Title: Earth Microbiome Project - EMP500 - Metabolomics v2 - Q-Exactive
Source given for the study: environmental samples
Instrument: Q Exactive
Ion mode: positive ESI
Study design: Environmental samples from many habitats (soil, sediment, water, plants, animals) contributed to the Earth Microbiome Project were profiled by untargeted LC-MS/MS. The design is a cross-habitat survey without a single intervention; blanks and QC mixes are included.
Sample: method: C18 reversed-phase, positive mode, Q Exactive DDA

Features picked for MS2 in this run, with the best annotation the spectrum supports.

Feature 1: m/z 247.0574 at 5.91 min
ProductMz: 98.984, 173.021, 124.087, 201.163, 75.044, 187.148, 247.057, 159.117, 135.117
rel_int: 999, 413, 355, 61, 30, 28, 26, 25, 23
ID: Composition C6H16O8P+; not identified further. Another ion of the same compound would help confirm this. (p = 0.95).
Assigned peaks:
- 98.984 H4O4P+
- 173.021 C3H10O6P+
- 247.057 C6H16O8P+ precursor

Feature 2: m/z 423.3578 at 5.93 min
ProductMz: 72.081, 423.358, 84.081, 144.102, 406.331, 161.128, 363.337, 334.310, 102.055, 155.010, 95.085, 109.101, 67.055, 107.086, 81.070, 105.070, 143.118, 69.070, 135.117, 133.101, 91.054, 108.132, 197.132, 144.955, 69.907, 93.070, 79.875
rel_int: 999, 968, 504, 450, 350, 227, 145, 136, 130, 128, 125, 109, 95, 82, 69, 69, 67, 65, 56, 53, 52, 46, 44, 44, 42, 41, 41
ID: Ion C25H47N2O3+, likely [M+H]+ of C25H46N2O3; structure open. (p = 0.92).
Assigned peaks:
- 67.055 C5H7+
- 69.070 C5H9+
- 72.081 C4H10N+
- 81.070 C6H9+
- 84.081 C5H10N+
- 91.054 C7H7+
- 93.070 C7H9+
- 95.085 C7H11+
- 102.055 C4H8NO2+
- 105.070 C8H9+
- 107.086 C8H11+
- 109.101 C8H13+
- 133.101 C10H13+
- 135.117 C10H15+
- 143.118 C7H15N2O+
- 144.102 C7H14NO2+
- 161.128 C7H17N2O2+
- 197.132 C15H17+
- 334.310 C22H40NO+
- 363.337 C23H43N2O+
- 406.331 C25H44NO3+
- 423.358 C25H47N2O3+ precursor

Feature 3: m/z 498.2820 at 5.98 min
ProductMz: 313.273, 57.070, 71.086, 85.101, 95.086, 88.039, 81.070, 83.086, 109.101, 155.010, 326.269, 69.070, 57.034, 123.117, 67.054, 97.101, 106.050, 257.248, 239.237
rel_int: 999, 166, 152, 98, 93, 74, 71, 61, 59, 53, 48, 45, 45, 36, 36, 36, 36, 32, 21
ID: Composition C22H45NO9P+; not identified further. Class: Glycerophospholipids. (p = 1.00).
Assigned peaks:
- 57.034 C3H5O+
- 57.070 C4H9+
- 69.070 C5H9+
- 71.086 C5H11+
- 81.070 C6H9+
- 83.086 C6H11+
- 85.101 C6H13+
- 88.039 C3H6NO2+
- 95.086 C7H11+
- 109.101 C8H13+
- 155.010 C3H8O5P+
- 313.273 C19H37O3+
- 326.269 C19H36NO3+

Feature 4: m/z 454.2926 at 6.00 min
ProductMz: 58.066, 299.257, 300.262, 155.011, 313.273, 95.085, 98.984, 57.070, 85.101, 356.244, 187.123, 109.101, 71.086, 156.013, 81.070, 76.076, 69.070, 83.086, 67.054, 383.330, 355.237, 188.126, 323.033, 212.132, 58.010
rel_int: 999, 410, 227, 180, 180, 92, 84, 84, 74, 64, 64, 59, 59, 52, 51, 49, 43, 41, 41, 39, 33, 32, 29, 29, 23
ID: Ion C21H45NO7P+, likely [M+H]+ of C21H44NO7P; structure open. Class: Glycerophospholipids. (p = 0.94).
Assigned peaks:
- 57.070 C4H9+
- 58.066 C3H8N+
- 67.054 C5H7+
- 69.070 C5H9+
- 71.086 C5H11+
- 76.076 C3H10NO+
- 81.070 C6H9+
- 83.086 C6H11+
- 85.101 C6H13+
- 95.085 C7H11+
- 98.984 H4O4P+
- 109.101 C8H13+
- 155.011 C3H8O5P+
- 299.257 C18H35O3+
- 313.273 C19H37O3+
Possible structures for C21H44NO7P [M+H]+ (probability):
- 0.14 CCC(C)CCCCCCCCCCC(=O)OCC(O)COP(=O)(O)OCCNC
- 0.12 CCCCCCCCCCCCCCC(=O)OCC(O)COP(=O)(O)OCCNC (in silico)
- 0.74 not listed

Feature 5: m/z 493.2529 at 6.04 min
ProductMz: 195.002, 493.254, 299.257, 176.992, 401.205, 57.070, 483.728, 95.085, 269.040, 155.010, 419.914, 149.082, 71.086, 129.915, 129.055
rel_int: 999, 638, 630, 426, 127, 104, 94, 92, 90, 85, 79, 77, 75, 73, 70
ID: Lipid LPG 15:0 (C21H43O9P, [M+Na]+); chains and positions are not fixed. (p = 0.91).
Assigned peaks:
- 57.070 C4H9+
- 71.086 C5H11+
- 95.085 C7H11+
- 129.055 C6H9O3+
- 176.992 C3H7NaO5P+
- 195.002 C3H9NaO6P+
- 269.040 C6H15NaO8P+
- 299.257 C18H35O3+
- 493.254 C21H43NaO9P+ precursor

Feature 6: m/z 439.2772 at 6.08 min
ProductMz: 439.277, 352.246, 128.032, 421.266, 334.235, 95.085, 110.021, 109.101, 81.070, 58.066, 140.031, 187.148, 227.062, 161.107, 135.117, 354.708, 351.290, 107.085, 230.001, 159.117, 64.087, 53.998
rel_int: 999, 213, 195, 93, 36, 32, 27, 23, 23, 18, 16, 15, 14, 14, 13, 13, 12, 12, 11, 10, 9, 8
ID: Ion C21H40N2NaO6+, likely [M+Na]+ of C21H40N2O6; structure open. Class: Carboxylic acids and derivatives. (p = 0.96).
Assigned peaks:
- 58.066 C3H8N+
- 81.070 C6H9+
- 95.085 C7H11+
- 107.085 C8H11+
- 109.101 C8H13+
- 110.021 C3H5NNaO2+
- 128.032 C3H7NNaO3+
- 135.117 C10H15+
- 140.031 C4H7NNaO3+
- 159.117 C12H15+
- 161.107 C10H13N2+
- 187.148 C14H19+
- 334.235 C18H33NNaO3+
- 352.246 C18H35NNaO4+
- 421.266 C21H38N2NaO5+
- 439.277 C21H40N2NaO6+ precursor
Possible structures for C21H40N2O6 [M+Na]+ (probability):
- 0.07 CCCCCCCCCCCCCC(O)CC(=O)NCC(=O)NC(CO)C(=O)O (in silico)
- 0.05 CC(C)CCCCCCCCCCC(O)CC(=O)NCC(=O)NC(CO)C(=O)O (in silico)
- 0.88 not listed

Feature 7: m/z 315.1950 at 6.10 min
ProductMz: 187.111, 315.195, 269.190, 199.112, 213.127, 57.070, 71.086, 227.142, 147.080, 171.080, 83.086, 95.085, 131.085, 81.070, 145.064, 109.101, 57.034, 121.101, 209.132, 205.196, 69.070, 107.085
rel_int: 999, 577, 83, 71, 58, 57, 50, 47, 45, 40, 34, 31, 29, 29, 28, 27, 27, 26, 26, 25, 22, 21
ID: Tentative: 1,4a-dimethyl-9-oxo-7-propan-2-yl-3,4,10,10a-tetrahydro-2H-phenanthrene-1-carboxylic acid (C20H26O3, [M+H]+), CC(C)c1ccc2c(c1)C(=O)CC1C(C)(C(=O)O)CCCC21C, or a close isomer. Compound class: Lipids and lipid-like molecules > Prenol lipids.
Assigned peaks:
- 131.085 C10H11+
- 145.064 C10H9O+
- 147.080 C10H11O+
- 171.080 C12H11O+
- 187.111 C13H15O+
- 199.112 C14H15O+
- 209.132 C16H17+
- 213.127 C15H17O+
- 227.142 C16H19O+
- 269.190 C19H25O+
- 315.195 C20H27O3+ precursor

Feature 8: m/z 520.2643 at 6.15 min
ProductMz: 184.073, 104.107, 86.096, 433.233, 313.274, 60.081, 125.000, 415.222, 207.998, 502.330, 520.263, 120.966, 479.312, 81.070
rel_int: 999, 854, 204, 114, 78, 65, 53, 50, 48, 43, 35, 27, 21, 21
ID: Composition C22H44NNaO9P+; not identified further. Class: Glycerophospholipids. (p = 0.91).
Assigned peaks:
- 60.081 C3H10N+
- 86.096 C5H12N+
- 104.107 C5H14NO+
- 207.998 C3H8NNaO6P+
- 313.274 C19H37O3+
- 415.222 C19H37NaO6P+
- 433.233 C19H39NaO7P+
- 520.263 C22H44NNaO9P+ precursor

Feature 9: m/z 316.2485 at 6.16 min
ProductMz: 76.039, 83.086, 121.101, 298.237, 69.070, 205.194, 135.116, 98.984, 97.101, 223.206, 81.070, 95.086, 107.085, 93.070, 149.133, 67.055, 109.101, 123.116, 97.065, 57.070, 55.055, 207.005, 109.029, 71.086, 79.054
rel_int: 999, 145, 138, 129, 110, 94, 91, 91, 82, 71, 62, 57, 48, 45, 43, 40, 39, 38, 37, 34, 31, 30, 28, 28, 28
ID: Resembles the [M+H]+ spectrum of 3-hydroxyhexadecanoyl glycine (CCCCCCCCCCCCCC(O)CC(=O)NCC(=O)O, m/z 330.2639); the precursor differs by -CH2. 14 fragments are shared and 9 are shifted. That gives C17H33NO4 ([M+H]+). Probably one CH2 fewer (demethylated form or lower homolog); the site is not known.
Assigned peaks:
- 55.055 C4H7+
- 57.070 C4H9+
- 67.055 C5H7+
- 69.070 C5H9+
- 71.086 C5H11+
- 76.039 C2H6NO2+
- 79.054 C6H7+
- 81.070 C6H9+
- 83.086 C6H11+
- 93.070 C7H9+
- 95.086 C7H11+
- 97.065 C6H9O+
- 97.101 C7H13+
- 107.085 C8H11+
- 109.101 C8H13+
- 121.101 C9H13+
- 123.116 C9H15+
- 135.116 C10H15+
- 149.133 C11H17+
- 205.194 C15H25+
- 223.206 C15H27O+
- 298.237 C17H32NO3+

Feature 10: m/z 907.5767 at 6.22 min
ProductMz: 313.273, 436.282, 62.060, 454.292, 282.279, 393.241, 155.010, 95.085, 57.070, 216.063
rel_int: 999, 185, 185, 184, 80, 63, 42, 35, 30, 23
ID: Composition C42H89N2O14P2+; not identified further. Class: Glycerophospholipids. (p = 0.99).
Assigned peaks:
- 62.060 C2H8NO+
- 155.010 C3H8O5P+
- 282.279 C18H36NO+
- 313.273 C19H37O3+
- 436.282 C21H43NO6P+
- 454.292 C21H45NO7P+

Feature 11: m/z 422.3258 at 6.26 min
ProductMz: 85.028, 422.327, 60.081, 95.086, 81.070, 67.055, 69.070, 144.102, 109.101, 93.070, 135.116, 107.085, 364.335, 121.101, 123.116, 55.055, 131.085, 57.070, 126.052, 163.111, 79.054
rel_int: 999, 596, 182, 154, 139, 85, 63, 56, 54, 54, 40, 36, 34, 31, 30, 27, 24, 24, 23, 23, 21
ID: Composition C25H44NO4+; not identified further. Class: Fatty Acyls. (p = 1.00).
Assigned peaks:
- 60.081 C3H10N+
- 67.055 C5H7+
- 69.070 C5H9+
- 81.070 C6H9+
- 85.028 C4H5O2+
- 93.070 C7H9+
- 95.086 C7H11+
- 109.101 C8H13+
- 144.102 C7H14NO2+
- 422.327 C25H44NO4+ precursor

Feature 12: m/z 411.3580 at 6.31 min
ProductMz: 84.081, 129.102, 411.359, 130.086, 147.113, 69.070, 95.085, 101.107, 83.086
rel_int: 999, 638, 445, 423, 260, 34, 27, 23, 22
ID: Ion C24H47N2O3+, likely [M+H]+ of C24H46N2O3; structure open. Class: Carboxylic acids and derivatives. (p = 1.00).
Assigned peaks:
- 84.081 C5H10N+
- 129.102 C6H13N2O+
- 130.086 C6H12NO2+
- 147.113 C6H15N2O2+
- 411.359 C24H47N2O3+ precursor

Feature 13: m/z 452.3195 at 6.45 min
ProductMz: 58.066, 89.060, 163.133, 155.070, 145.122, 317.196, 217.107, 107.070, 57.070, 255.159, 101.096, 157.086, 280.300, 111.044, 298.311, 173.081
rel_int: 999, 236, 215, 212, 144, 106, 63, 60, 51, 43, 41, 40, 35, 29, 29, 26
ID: Composition C22H46NO8+; not identified further. (p = 0.94).
Assigned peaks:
- 57.070 C4H9+
- 89.060 C4H9O2+
- 101.096 C6H13O+
- 107.070 C4H11O3+
- 145.122 C8H17O2+
- 155.070 C8H11O3+
- 157.086 C8H13O3+
- 163.133 C8H19O3+
- 217.107 C10H17O5+

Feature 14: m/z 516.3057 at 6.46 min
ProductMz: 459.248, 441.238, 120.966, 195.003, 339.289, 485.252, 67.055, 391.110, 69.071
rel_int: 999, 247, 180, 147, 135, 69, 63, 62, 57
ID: Lipid LPE 19:1 (C24H48NO7P, [M+Na]+); chains and positions are not fixed. (p = 0.91).
Assigned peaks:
- 67.055 C5H7+
- 69.071 C5H9+
- 195.003 C3H9NaO6P+
- 339.289 C21H39O3+
- 441.238 C21H39NaO6P+
- 459.248 C21H41NaO7P+

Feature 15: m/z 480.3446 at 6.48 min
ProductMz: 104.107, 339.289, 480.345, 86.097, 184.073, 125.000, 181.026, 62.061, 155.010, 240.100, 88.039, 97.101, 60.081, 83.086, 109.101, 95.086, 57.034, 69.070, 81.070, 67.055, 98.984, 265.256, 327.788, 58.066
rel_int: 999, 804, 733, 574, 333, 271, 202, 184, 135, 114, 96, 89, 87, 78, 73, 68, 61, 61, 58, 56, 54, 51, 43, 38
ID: Ion C24H51NO6P+, likely [M+H]+ of C24H50NO6P; structure open. Class: Glycerophospholipids. (p = 0.97).
Assigned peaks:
- 57.034 C3H5O+
- 60.081 C3H10N+
- 62.061 C2H8NO+
- 67.055 C5H7+
- 69.070 C5H9+
- 81.070 C6H9+
- 83.086 C6H11+
- 86.097 C5H12N+
- 88.039 C3H6NO2+
- 95.086 C7H11+
- 97.101 C7H13+
- 98.984 H4O4P+
- 104.107 C5H14NO+
- 109.101 C8H13+
- 125.000 C2H6O4P+
- 155.010 C3H8O5P+
- 181.026 C5H10O5P+
- 184.073 C5H15NO4P+
- 240.100 C8H19NO5P+
- 339.289 C21H39O3+
- 480.345 C24H51NO6P+ precursor

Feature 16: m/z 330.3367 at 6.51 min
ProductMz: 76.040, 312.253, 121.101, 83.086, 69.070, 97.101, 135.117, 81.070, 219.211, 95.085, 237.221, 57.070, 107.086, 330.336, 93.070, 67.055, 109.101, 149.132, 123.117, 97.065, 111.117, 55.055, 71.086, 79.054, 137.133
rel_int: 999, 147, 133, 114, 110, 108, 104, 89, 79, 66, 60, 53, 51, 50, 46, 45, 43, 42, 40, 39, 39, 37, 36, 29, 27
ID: Composition C20H44NO2+; not identified further. (p = 0.92).
Assigned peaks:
- 57.070 C4H9+
- 67.055 C5H7+
- 69.070 C5H9+
- 81.070 C6H9+
- 83.086 C6H11+
- 93.070 C7H9+
- 95.085 C7H11+
- 97.101 C7H13+
- 107.086 C8H11+
- 109.101 C8H13+
- 121.101 C9H13+
- 123.117 C9H15+
- 135.117 C10H15+
- 149.132 C11H17+
- 330.336 C20H44NO2+ precursor

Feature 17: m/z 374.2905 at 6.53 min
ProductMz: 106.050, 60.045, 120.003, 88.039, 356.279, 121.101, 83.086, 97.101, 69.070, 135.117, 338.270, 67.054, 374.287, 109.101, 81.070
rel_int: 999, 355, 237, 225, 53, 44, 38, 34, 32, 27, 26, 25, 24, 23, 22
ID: Level 3: related to the [M+H]+ ion of 3-hydroxyhexadecanoyl serine, CCCCCCCCCCCCCC(O)CC(=O)NC(CO)C(=O)O, with +CH2 (+14.0157 Da). (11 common, 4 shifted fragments) So [M+H]+ of C20H39NO5. Probably one more CH2 (methylated form or homolog); the site is not known. The link is tentative.
Assigned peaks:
- 60.045 C2H6NO+
- 67.054 C5H7+
- 69.070 C5H9+
- 81.070 C6H9+
- 83.086 C6H11+
- 88.039 C3H6NO2+
- 97.101 C7H13+
- 106.050 C3H8NO3+
- 109.101 C8H13+
- 121.101 C9H13+
- 135.117 C10H15+
- 356.279 C20H38NO4+
- 374.287 C20H40NO5+ precursor

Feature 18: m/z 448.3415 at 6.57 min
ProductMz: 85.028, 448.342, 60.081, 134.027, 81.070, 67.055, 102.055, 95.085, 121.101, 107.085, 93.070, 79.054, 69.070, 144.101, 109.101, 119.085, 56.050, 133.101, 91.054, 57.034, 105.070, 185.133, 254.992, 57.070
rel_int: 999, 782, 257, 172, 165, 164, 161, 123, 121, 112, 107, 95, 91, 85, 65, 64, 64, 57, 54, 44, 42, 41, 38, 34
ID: [M+H]+ of CAR 20:4, C27H45NO4; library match, given at the level the spectrum supports. The chain is known only by its carbons and double bonds. Belongs to acylcarnitine.
Assigned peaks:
- 57.034 C3H5O+
- 57.070 C4H9+
- 60.081 C3H10N+
- 67.055 C5H7+
- 69.070 C5H9+
- 79.054 C6H7+
- 81.070 C6H9+
- 85.028 C4H5O2+
- 91.054 C7H7+
- 93.070 C7H9+
- 95.085 C7H11+
- 105.070 C8H9+
- 107.085 C8H11+
- 109.101 C8H13+
- 119.085 C9H11+
- 121.101 C9H13+
- 133.101 C10H13+
- 144.101 C7H14NO2+
- 185.133 C14H17+
- 448.342 C27H46NO4+ precursor

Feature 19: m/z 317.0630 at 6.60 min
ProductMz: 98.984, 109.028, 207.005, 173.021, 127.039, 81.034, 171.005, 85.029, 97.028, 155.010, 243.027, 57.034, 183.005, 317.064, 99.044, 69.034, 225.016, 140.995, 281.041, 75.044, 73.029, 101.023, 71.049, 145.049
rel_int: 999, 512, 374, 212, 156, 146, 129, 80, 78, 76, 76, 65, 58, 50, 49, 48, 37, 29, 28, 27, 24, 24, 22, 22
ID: Composition C9H18O10P+; not identified further. (p = 1.00).
Assigned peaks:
- 57.034 C3H5O+
- 69.034 C4H5O+
- 81.034 C5H5O+
- 85.029 C4H5O2+
- 97.028 C5H5O2+
- 98.984 H4O4P+
- 99.044 C5H7O2+
- 109.028 C6H5O2+
- 127.039 C6H7O3+
- 155.010 C3H8O5P+
- 171.005 C3H8O6P+
- 173.021 C3H10O6P+
- 183.005 C4H8O6P+
- 207.005 C6H8O6P+
- 243.027 C6H12O8P+
- 317.064 C9H18O10P+ precursor

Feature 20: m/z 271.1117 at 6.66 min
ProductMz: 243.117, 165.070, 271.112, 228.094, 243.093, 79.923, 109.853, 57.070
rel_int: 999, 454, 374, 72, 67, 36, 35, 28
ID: Tentative composition C20H15O+. (p = 0.84).
Assigned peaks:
- 165.070 C13H9+
- 243.117 C19H15+
- 271.112 C20H15O+ precursor

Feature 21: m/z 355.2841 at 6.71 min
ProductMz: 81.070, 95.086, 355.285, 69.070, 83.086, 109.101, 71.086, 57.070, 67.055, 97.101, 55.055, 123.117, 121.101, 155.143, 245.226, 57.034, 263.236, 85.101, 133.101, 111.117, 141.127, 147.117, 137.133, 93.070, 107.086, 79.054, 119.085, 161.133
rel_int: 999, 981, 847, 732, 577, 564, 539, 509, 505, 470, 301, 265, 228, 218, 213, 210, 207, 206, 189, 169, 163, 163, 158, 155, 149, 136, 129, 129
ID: Ion C21H39O4+, likely [M+H]+ of C21H38O4; structure open. Class: Fatty Acyls. (p = 0.94).
Assigned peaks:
- 55.055 C4H7+
- 57.034 C3H5O+
- 57.070 C4H9+
- 67.055 C5H7+
- 69.070 C5H9+
- 71.086 C5H11+
- 79.054 C6H7+
- 81.070 C6H9+
- 83.086 C6H11+
- 85.101 C6H13+
- 93.070 C7H9+
- 95.086 C7H11+
- 97.101 C7H13+
- 107.086 C8H11+
- 109.101 C8H13+
- 111.117 C8H15+
- 119.085 C9H11+
- 121.101 C9H13+
- 123.117 C9H15+
- 133.101 C10H13+
- 137.133 C10H17+
- 141.127 C9H17O+
- 147.117 C11H15+
- 155.143 C10H19O+
- 161.133 C12H17+
- 245.226 C18H29+
- 263.236 C18H31O+
- 355.285 C21H39O4+ precursor

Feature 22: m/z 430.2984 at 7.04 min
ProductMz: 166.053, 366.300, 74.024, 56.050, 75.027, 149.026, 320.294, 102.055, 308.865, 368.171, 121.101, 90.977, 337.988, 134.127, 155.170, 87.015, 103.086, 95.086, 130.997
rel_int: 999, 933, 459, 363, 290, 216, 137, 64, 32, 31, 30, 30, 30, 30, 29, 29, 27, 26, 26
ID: Ion C23H44NO4S+, likely [M+H]+ of C23H43NO4S; structure open. Class: Carboxylic acids and derivatives. (p = 0.99).
Assigned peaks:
- 56.050 C3H6N+
- 74.024 C2H4NO2+
- 75.027 C3H7S+
- 102.055 C4H8NO2+
- 149.026 C5H9O3S+
- 166.053 C5H12NO3S+
- 320.294 C21H38NO+
- 366.300 C22H40NO3+
